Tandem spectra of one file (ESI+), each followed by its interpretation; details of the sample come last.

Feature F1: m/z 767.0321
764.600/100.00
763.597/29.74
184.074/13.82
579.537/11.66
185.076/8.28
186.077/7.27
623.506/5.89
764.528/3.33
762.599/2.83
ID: Not annotated. Observed at 6.6 min.

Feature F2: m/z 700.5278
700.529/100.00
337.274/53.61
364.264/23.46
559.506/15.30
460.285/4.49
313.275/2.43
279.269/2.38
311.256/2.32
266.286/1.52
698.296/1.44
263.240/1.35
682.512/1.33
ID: Ion formula C39H75NO7P+; adduct and structure open. Class: Glycerophospholipids. Confidence 1.00. Observed at 6.7 min.
Peaks:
700.529 C39H75NO7P+ precursor
460.285 C23H43NO6P+
337.274 C21H37O3+
313.275 C19H37O3+
279.269 C19H35O+

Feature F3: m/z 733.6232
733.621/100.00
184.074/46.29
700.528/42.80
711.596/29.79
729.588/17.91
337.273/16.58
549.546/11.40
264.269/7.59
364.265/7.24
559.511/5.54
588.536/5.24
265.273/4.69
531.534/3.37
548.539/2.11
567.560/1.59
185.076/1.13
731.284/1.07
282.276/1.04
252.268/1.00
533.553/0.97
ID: sphingomyelin; SM 36:0;O2; C41H85N2O6P; [M+H]+. Only the total of carbons and double bonds is known. Observed at 6.7 min.
Peaks:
733.621 C41H86N2O6P+ precursor
588.536 C38H70NO3+
548.539 C36H70NO2+
337.273 C21H37O3+
264.269 C18H34N+
184.074 C5H15NO4P+

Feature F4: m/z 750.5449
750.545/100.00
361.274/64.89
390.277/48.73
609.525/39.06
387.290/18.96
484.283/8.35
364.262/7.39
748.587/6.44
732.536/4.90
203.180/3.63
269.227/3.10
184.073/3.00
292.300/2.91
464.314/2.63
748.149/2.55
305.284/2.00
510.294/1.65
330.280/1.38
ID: Likely formula C43H76NO7P ([M+H]+, ion C43H77NO7P+). Class: Glycerophospholipids. Confidence 0.99. Observed at 6.7 min.
Peaks:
750.545 C43H77NO7P+ precursor
732.536 C43H75NO6P+ (loss of H2O)
609.525 C41H69O3+
484.283 C25H43NO6P+
464.314 C23H47NO6P+
390.277 C20H41NO4P+
387.290 C25H39O3+
364.262 C18H39NO4P+
361.274 C23H37O3+
292.300 C20H38N+
269.227 C20H29+
203.180 C15H23+
184.073 C5H15NO4P+

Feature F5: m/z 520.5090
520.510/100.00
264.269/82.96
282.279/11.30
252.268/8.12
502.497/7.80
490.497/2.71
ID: Ion formula C34H66NO2+; adduct and structure open. Class: Sphingolipids. Confidence 1.00. Observed at 6.8 min.
Peaks:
520.510 C34H66NO2+ precursor
502.497 C34H64NO+ (loss of H2O)
282.279 C18H36NO+
264.269 C18H34N+
252.268 C17H34N+

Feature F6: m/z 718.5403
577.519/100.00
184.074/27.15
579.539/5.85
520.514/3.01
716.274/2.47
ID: Ion formula C39H77NO8P+; adduct and structure open. Class: Glycerophospholipids. Confidence 1.00. Observed at 6.8 min.
Peaks:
577.519 C37H69O4+
184.074 C5H15NO4P+

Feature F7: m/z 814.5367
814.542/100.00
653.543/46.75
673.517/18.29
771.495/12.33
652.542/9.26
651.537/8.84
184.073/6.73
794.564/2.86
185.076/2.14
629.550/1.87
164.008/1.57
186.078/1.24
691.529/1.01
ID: Ion formula C45H78NNaO8P+; adduct and structure open. Class: Glycerophospholipids. Confidence 0.94. Observed at 6.8 min.
Peaks:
814.542 C45H78NNaO8P+ precursor
771.495 C43H73NaO8P+ (loss of C2H5N)
673.517 C43H70NaO4+

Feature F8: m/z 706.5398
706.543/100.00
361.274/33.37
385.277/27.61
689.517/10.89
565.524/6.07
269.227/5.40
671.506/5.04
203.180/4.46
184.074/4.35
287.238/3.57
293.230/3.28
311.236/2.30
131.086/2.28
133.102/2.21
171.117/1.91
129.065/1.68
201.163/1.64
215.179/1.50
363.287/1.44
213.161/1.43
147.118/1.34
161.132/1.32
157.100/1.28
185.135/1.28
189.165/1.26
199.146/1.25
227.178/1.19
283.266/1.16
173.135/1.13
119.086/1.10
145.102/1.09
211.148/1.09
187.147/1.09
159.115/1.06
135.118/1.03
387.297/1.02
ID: Ion formula C45H72NO5+; adduct and structure open. Class: Glycerolipids. Confidence 0.99. Observed at 7.0 min.
Peaks:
706.543 C45H72NO5+ precursor
689.517 C45H69O5+ (loss of NH3)
671.506 C45H67O4+ (loss of H2O + NH3)
565.524 C39H67NO+•
385.277 C28H35N+•
361.274 C23H37O3+
287.238 C20H31O+
269.227 C20H29+
203.180 C15H23+
171.117 C13H15+
147.118 C11H15+
133.102 C10H13+
131.086 C10H11+

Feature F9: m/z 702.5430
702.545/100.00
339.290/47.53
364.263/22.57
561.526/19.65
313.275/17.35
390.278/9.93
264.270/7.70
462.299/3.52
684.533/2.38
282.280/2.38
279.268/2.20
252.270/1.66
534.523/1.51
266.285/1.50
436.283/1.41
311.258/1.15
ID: Ion formula C39H77NO7P+; adduct and structure open. Class: Glycerophospholipids. Confidence 1.00. Observed at 7.1 min.
Peaks:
702.545 C39H77NO7P+ precursor
684.533 C39H75NO6P+ (loss of H2O)
561.526 C37H69O3+
462.299 C23H45NO6P+
390.278 C20H41NO4P+
339.290 C21H39O3+
313.275 C19H37O3+
282.280 C18H36NO+
279.268 C19H35O+
264.270 C18H34N+

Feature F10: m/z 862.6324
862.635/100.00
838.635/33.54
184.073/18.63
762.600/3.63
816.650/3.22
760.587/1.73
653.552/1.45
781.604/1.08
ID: phosphatidylcholine; PC 42:6; C50H88NO8P; [M+H]+. Observed at 7.1 min.
Peaks:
862.635 C50H89NO8P+ precursor
184.073 C5H15NO4P+

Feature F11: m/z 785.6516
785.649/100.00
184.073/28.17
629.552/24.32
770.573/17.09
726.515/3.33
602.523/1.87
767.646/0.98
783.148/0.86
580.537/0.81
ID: SM 40:2;O2, C45H89N2O6P, [M+H]+; sphingomyelin by its class-specific fragments. Observed at 7.1 min.
Peaks:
785.649 C45H90N2O6P+ precursor
184.073 C5H15NO4P+

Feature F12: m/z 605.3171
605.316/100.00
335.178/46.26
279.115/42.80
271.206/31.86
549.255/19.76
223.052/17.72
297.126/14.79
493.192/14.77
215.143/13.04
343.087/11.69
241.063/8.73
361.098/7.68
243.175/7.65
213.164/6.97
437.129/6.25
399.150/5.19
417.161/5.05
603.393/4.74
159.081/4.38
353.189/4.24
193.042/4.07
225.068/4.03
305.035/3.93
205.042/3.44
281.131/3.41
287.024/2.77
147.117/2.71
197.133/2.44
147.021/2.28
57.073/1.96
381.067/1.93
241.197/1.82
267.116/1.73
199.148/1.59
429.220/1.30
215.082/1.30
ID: Level 3: C33H50O6P2 | [M+H]+ | Bis (2,4-di-tert-butylphenyl) pentaerythritol diphosphite or isomer | CC(C)(C)c1ccc(OP2OCC3(CO2)COP(Oc2ccc(C(C)(C)C)cc2C(C)(C)C)OC3)c(C(C)(C)C)c1. Observed at 7.2 min.
Peaks:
605.316 C33H51O6P2+ precursor
335.178 C19H28O3P+
279.115 C15H20O3P+
271.206 C19H27O+
243.175 C17H23O+
223.052 C11H12O3P+
215.143 C15H19O+
213.164 C16H21+
159.081 C11H11O+

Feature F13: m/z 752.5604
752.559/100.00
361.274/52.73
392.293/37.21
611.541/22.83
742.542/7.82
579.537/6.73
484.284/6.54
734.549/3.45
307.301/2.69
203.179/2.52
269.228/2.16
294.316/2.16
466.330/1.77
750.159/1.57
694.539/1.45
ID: [M+H]+ of PE O-38:5, C43H78NO7P. Confidence 0.98. Observed at 7.3 min.
Peaks:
752.559 C43H79NO7P+ precursor
734.549 C43H77NO6P+ (loss of H2O)
611.541 C41H71O3+
579.537 C37H71O4+
484.284 C25H43NO6P+
392.293 C20H43NO4P+
361.274 C23H37O3+
307.301 C21H39O+
294.316 C20H40N+
269.228 C20H29+
203.179 C15H23+

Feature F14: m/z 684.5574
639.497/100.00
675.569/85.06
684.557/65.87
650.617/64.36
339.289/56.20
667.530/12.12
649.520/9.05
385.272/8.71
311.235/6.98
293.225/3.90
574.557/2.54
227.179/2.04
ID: diacylglycerol; DG 18:1_22:6; C43H70O5; [M+NH4]+. Double-bond positions are not determined. Observed at 7.5 min.
Peaks:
684.557 C43H74NO5+ precursor
667.530 C43H71O5+ (loss of NH3)
649.520 C43H69O4+ (loss of H2O + NH3)
639.497 C41H67O5+ (loss of C2H7N)
339.289 C21H39O3+

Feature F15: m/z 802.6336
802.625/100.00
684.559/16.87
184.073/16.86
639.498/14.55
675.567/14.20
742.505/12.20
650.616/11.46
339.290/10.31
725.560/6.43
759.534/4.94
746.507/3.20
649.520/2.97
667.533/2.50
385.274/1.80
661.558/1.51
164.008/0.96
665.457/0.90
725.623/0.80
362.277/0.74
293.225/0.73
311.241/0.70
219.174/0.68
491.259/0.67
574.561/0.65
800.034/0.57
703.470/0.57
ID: Level 3: PC 37:1 | C45H88NO8P | [M+H]+. Observed at 7.5 min.
Peaks:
802.625 C45H89NO8P+ precursor
725.623 C44H86O5P+ (loss of CH3NO3)
667.533 C39H74NO5P+•
649.520 C36H74O7P+
639.498 C34H72O8P+
339.290 C21H39O3+
293.225 C15H34O3P+
184.073 C5H15NO4P+

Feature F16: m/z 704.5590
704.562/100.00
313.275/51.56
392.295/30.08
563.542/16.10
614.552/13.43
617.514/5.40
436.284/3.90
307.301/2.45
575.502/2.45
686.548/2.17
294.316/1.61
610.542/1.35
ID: Likely formula C39H78NO7P ([M+H]+, ion C39H79NO7P+). Class: Glycerophospholipids. Confidence 0.99. Observed at 7.5 min.
Peaks:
704.562 C39H79NO7P+ precursor
686.548 C39H77NO6P+ (loss of H2O)
575.502 C37H67O4+
563.542 C37H71O3+
436.284 C21H43NO6P+
392.295 C20H43NO4P+
313.275 C19H37O3+
307.301 C21H39O+

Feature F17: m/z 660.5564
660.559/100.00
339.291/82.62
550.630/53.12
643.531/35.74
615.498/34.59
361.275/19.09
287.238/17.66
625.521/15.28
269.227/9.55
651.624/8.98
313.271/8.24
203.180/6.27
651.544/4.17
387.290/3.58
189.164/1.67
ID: Level 3: DG 18:1_20:4 | C41H70O5 | [M+NH4]+. Observed at 7.6 min.
Peaks:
660.559 C41H74NO5+ precursor
643.531 C41H71O5+ (loss of NH3)
625.521 C41H69O4+ (loss of H2O + NH3)
615.498 C39H67O5+ (loss of C2H7N)
387.290 C25H39O3+
361.275 C23H37O3+
339.291 C21H39O3+
287.238 C20H31O+
269.227 C20H29+
203.180 C15H23+

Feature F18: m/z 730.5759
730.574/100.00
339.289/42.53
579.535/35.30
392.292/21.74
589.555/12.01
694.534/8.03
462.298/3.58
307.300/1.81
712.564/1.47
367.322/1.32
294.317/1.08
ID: Ion formula C41H81NO7P+; adduct and structure open. Class: Glycerophospholipids. Confidence 1.00. Observed at 7.7 min.
Peaks:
730.574 C41H81NO7P+ precursor
694.534 C41H75O6P+•
589.555 C39H73O3+
579.535 C37H71O4+
462.298 C23H45NO6P+
392.292 C20H43NO4P+
339.289 C21H39O3+
307.300 C21H39O+

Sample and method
Species: Mus musculus
Sample metadata: genotype: Abca1/Abcg1 double knockout, rod specific; material: retinal tissue; time: 1 year old
Study: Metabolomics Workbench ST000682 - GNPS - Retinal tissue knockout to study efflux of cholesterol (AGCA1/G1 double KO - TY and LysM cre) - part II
